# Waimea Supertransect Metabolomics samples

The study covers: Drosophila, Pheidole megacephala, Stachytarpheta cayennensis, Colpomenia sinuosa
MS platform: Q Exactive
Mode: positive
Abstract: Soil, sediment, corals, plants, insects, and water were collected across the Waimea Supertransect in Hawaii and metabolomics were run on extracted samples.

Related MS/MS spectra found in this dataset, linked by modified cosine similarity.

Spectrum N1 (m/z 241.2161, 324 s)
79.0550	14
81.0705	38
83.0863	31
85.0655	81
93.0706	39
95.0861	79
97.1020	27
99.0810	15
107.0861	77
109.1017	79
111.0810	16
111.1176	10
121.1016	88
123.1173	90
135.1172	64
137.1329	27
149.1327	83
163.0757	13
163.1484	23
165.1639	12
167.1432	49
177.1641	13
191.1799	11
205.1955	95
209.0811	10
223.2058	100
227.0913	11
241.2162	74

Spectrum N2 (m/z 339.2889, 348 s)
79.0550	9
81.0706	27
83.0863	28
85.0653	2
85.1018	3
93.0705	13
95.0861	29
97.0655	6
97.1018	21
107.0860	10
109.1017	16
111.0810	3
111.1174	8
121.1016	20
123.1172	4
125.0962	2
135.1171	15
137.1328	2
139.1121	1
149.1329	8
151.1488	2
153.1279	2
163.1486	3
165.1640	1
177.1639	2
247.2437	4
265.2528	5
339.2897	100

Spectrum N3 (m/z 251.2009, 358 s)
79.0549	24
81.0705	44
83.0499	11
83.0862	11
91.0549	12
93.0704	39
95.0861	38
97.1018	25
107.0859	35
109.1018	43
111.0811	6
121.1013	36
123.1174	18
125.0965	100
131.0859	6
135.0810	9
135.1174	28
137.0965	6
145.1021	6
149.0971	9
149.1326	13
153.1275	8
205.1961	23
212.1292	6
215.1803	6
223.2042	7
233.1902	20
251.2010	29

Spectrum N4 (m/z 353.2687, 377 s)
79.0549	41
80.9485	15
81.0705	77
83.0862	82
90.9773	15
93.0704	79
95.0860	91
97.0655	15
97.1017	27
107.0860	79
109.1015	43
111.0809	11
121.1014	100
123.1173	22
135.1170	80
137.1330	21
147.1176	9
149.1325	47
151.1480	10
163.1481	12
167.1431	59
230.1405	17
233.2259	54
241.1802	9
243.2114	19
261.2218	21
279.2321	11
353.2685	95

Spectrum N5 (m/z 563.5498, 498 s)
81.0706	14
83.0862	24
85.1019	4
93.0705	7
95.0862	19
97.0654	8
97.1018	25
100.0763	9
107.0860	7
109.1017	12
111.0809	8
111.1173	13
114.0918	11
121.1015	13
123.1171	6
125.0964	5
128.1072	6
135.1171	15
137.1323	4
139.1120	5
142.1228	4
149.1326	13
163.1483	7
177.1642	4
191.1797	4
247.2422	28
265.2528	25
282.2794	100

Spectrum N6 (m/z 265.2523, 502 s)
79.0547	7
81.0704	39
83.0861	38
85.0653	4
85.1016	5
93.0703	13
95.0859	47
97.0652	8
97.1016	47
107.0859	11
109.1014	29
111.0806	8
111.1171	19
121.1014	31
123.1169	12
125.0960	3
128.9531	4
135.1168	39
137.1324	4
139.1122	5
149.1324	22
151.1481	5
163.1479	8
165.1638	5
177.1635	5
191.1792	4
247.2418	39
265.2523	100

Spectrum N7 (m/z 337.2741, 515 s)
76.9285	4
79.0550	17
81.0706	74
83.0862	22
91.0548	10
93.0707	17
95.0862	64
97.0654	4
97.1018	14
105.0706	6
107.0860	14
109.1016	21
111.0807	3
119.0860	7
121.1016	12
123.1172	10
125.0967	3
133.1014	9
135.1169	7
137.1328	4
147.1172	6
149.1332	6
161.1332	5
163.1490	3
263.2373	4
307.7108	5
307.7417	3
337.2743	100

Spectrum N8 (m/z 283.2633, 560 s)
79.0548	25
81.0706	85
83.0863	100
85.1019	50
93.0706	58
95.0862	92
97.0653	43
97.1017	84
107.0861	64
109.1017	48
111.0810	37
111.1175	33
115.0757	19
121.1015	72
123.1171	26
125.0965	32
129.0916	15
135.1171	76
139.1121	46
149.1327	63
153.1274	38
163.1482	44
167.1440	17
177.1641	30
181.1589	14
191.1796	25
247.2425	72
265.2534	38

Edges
N8 to N2: +56.0256, +C3H4O
N6 to N8: +18.0110, +H2O
N1 to N8: +42.0472, +C3H6
N3 to N8: +32.0624, +C2H8
N8 to N5: +280.2865, +C18H36N2
N7 to N2: +2.0148, +H2
N2 to N4: +13.9797, +O -H2

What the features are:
N8: Tentative: FA 18:1 (C18H34O2, [M+H]+).
N2: The ion is C21H39O3+. Class: Glycerolipids.
N6: The ion is C18H33O+. Class: Fatty Acyls.
N1: C15H29O2+; most likely C15H28O2 as [M+H]+. No structure assigned.
N3: The ion is C16H27O2+.
N5: The ion is C36H71N2O2+.
N7: The ion is C21H37O3+.
N4: The ion is C21H37O4+.
